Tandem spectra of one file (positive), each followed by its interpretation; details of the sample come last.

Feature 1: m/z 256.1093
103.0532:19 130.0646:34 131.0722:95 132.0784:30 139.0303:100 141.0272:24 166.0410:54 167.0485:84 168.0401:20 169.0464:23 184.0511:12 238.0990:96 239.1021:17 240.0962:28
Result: C13H18ClNO2, [M+H]+: Radafaxine or an isomer (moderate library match). O1CC(C)(C)NC(C)C1(O)c1cccc(Cl)c1. It comes off at 178 s.
Peak assignments: 103.0532 C8H7+; 130.0646 C9H8N+; 131.0722 C9H9N+•; 139.0303 C8H8Cl+; 166.0410 C9H9ClN+ (loss of C4H10O2); 167.0485 C9H10ClN+•; 184.0511 C9H11ClNO+ (loss of C4H8O); 238.0990 C13H17ClNO+ (loss of H2O)

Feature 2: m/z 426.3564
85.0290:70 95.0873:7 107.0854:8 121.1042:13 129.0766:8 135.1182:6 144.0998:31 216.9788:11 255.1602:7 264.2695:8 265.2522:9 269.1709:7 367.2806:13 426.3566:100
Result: Lipid: CAR 18:1 (C25H47NO4, [M+H]+). It comes off at 412 s.
Peak assignments: 85.0290 C4H5O2+; 107.0854 C8H11+; 265.2522 C18H33O+; 367.2806 C22H39O4+ (loss of C3H9N); 426.3566 C25H48NO4+ precursor

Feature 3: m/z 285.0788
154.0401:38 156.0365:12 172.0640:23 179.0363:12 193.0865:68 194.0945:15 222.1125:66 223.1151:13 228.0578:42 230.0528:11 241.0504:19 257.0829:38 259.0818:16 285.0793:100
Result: C16H14ClN2O+; most likely C16H13ClN2O as [M+H]+. No structure assigned. Likely class: Benzodiazepines. It comes off at 301 s.
Peak assignments: 154.0401 C8H9ClN+; 179.0363 C9H8ClN2+; 193.0865 C14H11N+•; 194.0945 C14H12N+ (loss of C2H2ClNO); 228.0578 C14H11ClN+ (loss of C2H3NO); 241.0504 C14H10ClN2+ (loss of C2H4O); 257.0829 C15H14ClN2+ (loss of CO); 285.0793 C16H14ClN2O+ precursor

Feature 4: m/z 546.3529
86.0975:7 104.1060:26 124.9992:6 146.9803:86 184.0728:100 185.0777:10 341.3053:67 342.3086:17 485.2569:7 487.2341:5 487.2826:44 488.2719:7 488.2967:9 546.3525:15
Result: Ion formula C26H54NNaO7P+; adduct and structure open. Likely class: Glycerophospholipids. It comes off at 428 s.
Peak assignments: 104.1060 C5H14NO+; 146.9803 C2H5NaO4P+; 341.3053 C21H41O3+; 488.2719 C22H44NNaO7P+ (loss of C4H10); 546.3525 C26H54NNaO7P+ precursor

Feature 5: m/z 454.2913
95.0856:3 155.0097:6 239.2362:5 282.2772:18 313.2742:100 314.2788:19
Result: [M+H]+ of LPE 16:0, C21H44NO7P (rule-based lipid annotation). The spectrum gives chain length, not branching or attachment site. It comes off at 387 s.
Peak assignments: 155.0097 C3H8O5P+; 239.2362 C16H31O+; 282.2772 C18H36NO+; 313.2742 C19H37O3+

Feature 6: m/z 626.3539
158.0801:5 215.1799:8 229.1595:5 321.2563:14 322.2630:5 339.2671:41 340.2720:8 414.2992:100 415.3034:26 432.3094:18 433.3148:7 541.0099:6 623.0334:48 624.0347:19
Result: C32H52NO11+; most likely C32H51NO11 as [M+H]+. No structure assigned. Likely class: Steroids and steroid derivatives. It comes off at 289 s.
Ranked candidates for C32H51NO11 [M+H]+: Glycochenodeoxycholic acid 3-glucuronide, CC(CCC(=O)NCC(=O)O)C1CCC2C3C(O)CC4CC(OC5OC(C(=O)O)C(O)C(O)C5O)CCC4(C)C3CCC12C 0.23; CC(CCC(=O)NCC(=O)O)C1CCC2C3CCC4CC(OC5OC(C(=O)O)C(O)C(O)C5O)CCC4(C)C3CC(O)C12C (in silico) 0.08; something else 0.69
Peak assignments: 158.0801 C7H12NO3+; 215.1799 C16H23+; 321.2563 C24H33+; 339.2671 C24H35O+; 414.2992 C26H40NO3+; 432.3094 C26H42NO4+

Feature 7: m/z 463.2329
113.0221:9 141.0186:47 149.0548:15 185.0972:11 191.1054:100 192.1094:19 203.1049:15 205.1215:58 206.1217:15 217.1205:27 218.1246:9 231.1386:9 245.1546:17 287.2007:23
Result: Ion formula C25H35O8+; adduct and structure open. It comes off at 327 s.
Peak assignments: 113.0221 C5H5O3+; 141.0186 C6H5O4+; 191.1054 C12H15O2+; 203.1049 C13H15O2+; 205.1215 C13H17O2+; 217.1205 C14H17O2+; 231.1386 C15H19O2+; 287.2007 C19H27O2+

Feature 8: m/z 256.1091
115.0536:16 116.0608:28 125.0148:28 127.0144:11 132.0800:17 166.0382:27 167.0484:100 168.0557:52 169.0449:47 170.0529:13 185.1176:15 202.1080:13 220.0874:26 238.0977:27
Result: Ion formula C13H19ClNO2+; adduct and structure open. This ion alone may not settle the call. It comes off at 170 s.
Peak assignments: 115.0536 C9H7+; 116.0608 C9H8+•; 125.0148 C7H6Cl+; 132.0800 C9H10N+; 167.0484 C9H10ClN+•; 168.0557 C9H11ClN+ (loss of C4H8O2); 220.0874 C13H15ClN+ (loss of 2 H2O); 238.0977 C13H17ClNO+ (loss of H2O)

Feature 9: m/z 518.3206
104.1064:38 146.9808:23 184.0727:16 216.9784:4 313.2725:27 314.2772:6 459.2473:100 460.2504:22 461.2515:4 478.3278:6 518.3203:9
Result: Tentative: LPC 16:0 (C24H50NO7P, [M+Na]+). The spectrum gives chain length, not branching or attachment site. It comes off at 393 s.
Peak assignments: 104.1064 C5H14NO+; 146.9808 C2H5NaO4P+; 313.2725 C19H37O3+; 459.2473 C21H41NaO7P+ (loss of C3H9N); 518.3203 C24H50NNaO7P+ precursor

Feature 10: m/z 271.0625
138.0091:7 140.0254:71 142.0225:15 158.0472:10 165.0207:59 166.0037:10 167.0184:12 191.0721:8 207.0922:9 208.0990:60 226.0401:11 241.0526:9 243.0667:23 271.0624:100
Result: C15H12ClN2O+; most likely C15H11ClN2O as [M+H]+. No structure assigned. Likely class: Benzodiazepines. It comes off at 272 s.
Ranked candidates for C15H11ClN2O [M+H]+: Nordiazepam, OC1=Nc2ccc(Cl)cc2C(c2ccccc2)=NC1 0.30; 7-chloro-5-phenyl-1H-1,4-benzodiazepin-3-ol, OC1=CNc2ccc(Cl)cc2C(c2ccccc2)=N1 0.16; 6-chloro-3-phenyl-2H-quinoxaline-1-carbaldehyde, O=CN1CC(c2ccccc2)=Nc2cc(Cl)ccc21 0.06; 8-chloro-5-phenyl-1,3-dihydro-1,4-benzodiazepin-2-one, O=C1CN=C(c2ccccc2)c2ccc(Cl)cc2N1 0.06; 6-chloro-4-phenyl-1,2-dihydroquinazoline-2-carbaldehyde, O=CC1N=C(c2ccccc2)c2cc(Cl)ccc2N1 0.05; something else 0.37
Peak assignments: 138.0091 C7H5ClN+; 140.0254 C7H7ClN+; 158.0472 C9H6N2O+•; 165.0207 C8H6ClN2+; 166.0037 C8H5ClNO+; 191.0721 C14H9N+•; 207.0922 C14H11N2+ (loss of CHClO); 208.0990 C14H12N2+•; 226.0401 C14H9ClN+ (loss of CH3NO); 241.0526 C14H10ClN2+ (loss of CH2O); 243.0667 C14H12ClN2+ (loss of CO); 271.0624 C15H12ClN2O+ precursor

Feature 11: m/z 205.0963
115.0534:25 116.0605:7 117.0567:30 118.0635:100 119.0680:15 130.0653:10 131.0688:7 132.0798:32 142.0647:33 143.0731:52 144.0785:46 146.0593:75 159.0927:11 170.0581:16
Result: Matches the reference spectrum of Tryptophan. Formula C11H12N2O2, ion [M+H]+, structure NC(Cc1c[nH]c2ccccc12)C(=O)O. It comes off at 58 s.
Peak assignments: 115.0534 C9H7+ (loss of C2H6N2O2); 117.0567 C8H7N+•; 118.0635 C8H8N+ (*c1c[nH]c2ccccc12); 130.0653 C9H8N+ indolylmethyl (quinolinium); 132.0798 C9H10N+ (*Cc1c[nH]c2ccccc12); 142.0647 C10H8N+ (loss of CH5NO2); 143.0731 C10H9N+•; 146.0593 C9H8NO+ (loss of C2H5NO); 170.0581 C11H8NO+ (loss of H2O + NH3)

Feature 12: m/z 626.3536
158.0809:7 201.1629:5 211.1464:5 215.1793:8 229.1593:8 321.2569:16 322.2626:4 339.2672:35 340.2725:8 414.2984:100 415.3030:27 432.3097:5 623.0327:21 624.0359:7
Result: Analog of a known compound (CC(CCC(=O)O)C1CCC2C3CCC4CC(OC5OC(C(=O)O)C(O)C(O)C5O)CCC4(C)C3CC(O)C12C); mass difference +57.0215, +C2H3NO. Ion C32H52NO11+, neutral C32H51NO11. The formula is firmer than the structure. It comes off at 291 s.
Peak assignments: 201.1629 C15H21+; 211.1464 C16H19+; 215.1793 C16H23+; 229.1593 C16H21O+; 321.2569 C24H33+; 339.2672 C24H35O+; 414.2984 C26H40NO3+

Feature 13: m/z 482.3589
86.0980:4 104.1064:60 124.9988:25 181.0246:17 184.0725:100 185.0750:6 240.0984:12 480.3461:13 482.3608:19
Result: [M+H]+ of C24H52NO6P. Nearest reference: LPC O-16:0; the fit is partial. It comes off at 406 s.
Peak assignments: 104.1064 C5H14NO+; 124.9988 C2H6O4P+; 181.0246 C5H10O5P+; 184.0725 C5H15NO4P+; 240.0984 C8H19NO5P+; 482.3608 C24H53NO6P+ precursor

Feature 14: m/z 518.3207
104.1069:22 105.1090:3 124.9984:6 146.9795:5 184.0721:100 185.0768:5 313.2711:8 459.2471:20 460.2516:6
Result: Ion formula C24H50NNaO7P+; adduct and structure open. Likely class: Glycerophospholipids. It comes off at 400 s.
Peak assignments: 104.1069 C5H14NO+; 313.2711 C19H37O3+; 459.2471 C21H41NaO7P+ (loss of C3H9N)

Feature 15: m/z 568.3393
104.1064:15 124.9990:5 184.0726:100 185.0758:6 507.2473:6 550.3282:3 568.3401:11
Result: [M+H]+ of LPC 22:6, C30H50NO7P (rule-based lipid annotation). It comes off at 379 s.
Peak assignments: 104.1064 C5H14NO+; 124.9990 C2H6O4P+; 184.0726 C5H15NO4P+; 568.3401 C30H51NO7P+ precursor

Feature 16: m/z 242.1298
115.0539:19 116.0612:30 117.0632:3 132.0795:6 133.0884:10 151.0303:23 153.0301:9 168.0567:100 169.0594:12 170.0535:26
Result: Best structure, with high confidence: threo-Dihydrobupropion, CC(NC(C)(C)C)C(O)c1cccc(Cl)c1 (C13H20ClNO, [M+H]+). It comes off at 212 s.
Ranked candidates for C13H20ClNO [M+H]+: threo-Dihydrobupropion, CC(NC(C)(C)C)C(O)c1cccc(Cl)c1 0.96; something else 0.04
Peak assignments: 115.0539 C9H7+; 116.0612 C9H8+•; 132.0795 C9H10N+; 168.0567 C9H11ClN+ (loss of C4H10O)

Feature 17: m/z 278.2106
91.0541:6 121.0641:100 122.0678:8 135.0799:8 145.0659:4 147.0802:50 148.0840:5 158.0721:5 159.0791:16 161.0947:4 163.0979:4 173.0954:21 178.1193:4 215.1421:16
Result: [M+H]+, C17H27NO2, COc1ccc(C(CN(C)C)C2(O)CCCCC2)cc1, Venlafaxine [level 2]. It comes off at 216 s.
Peak assignments: 121.0641 C8H9O+; 135.0799 C9H11O+; 147.0802 C10H11O+; 161.0947 C11H13O+; 215.1421 C15H19O+ (loss of C2H9NO)

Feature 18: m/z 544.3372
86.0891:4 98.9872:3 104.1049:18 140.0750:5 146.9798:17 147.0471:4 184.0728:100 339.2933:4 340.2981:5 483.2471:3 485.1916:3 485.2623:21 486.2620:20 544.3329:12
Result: Ion formula C26H52NNaO7P+; adduct and structure open. Likely class: Glycerophospholipids. It comes off at 412 s.
Peak assignments: 485.2623 C23H43NaO7P+ (loss of C3H9N); 544.3329 C26H52NNaO7P+ precursor

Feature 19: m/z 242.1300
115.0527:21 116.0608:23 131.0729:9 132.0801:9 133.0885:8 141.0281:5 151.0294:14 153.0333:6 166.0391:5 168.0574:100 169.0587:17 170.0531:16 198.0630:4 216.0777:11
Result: Best structure, with high confidence: threo-Dihydrobupropion, CC(NC(C)(C)C)C(O)c1cccc(Cl)c1 (C13H20ClNO, [M+H]+). It comes off at 209 s.
Ranked candidates for C13H20ClNO [M+H]+: threo-Dihydrobupropion, CC(NC(C)(C)C)C(O)c1cccc(Cl)c1 0.95; something else 0.05
Peak assignments: 115.0527 C9H7+; 116.0608 C9H8+•; 132.0801 C9H10N+; 168.0574 C9H11ClN+ (loss of C4H10O)

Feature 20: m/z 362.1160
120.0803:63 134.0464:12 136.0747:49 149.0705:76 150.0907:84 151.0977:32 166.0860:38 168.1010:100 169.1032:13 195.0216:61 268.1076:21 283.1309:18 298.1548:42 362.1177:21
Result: C17H19N3O4S, [M+H]+: Omeprazole sulfone or an isomer (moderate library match). c1(C)c(CS(=O)(=O)c2nc3cc(OC)ccc3[nH]2)ncc(C)c1OC. It comes off at 231 s.
Peak assignments: 120.0803 C8H10N+; 134.0464 C7H6N2O+•; 136.0747 C8H10NO+; 149.0705 C8H9N2O+; 150.0907 C9H12NO+; 151.0977 C9H13NO+•; 166.0860 C9H12NO2+; 168.1010 C9H14NO2+; 283.1309 C16H17N3O2+•; 298.1548 C17H20N3O2+ (loss of O2S); 362.1177 C17H20N3O4S+ precursor

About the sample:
Species: Homo sapiens
Mass spectrometer: maXis
Material: plasma
Dataset: S aureus infection biomarkers
Keywords: GNPS, Metabolomics, plasma, human
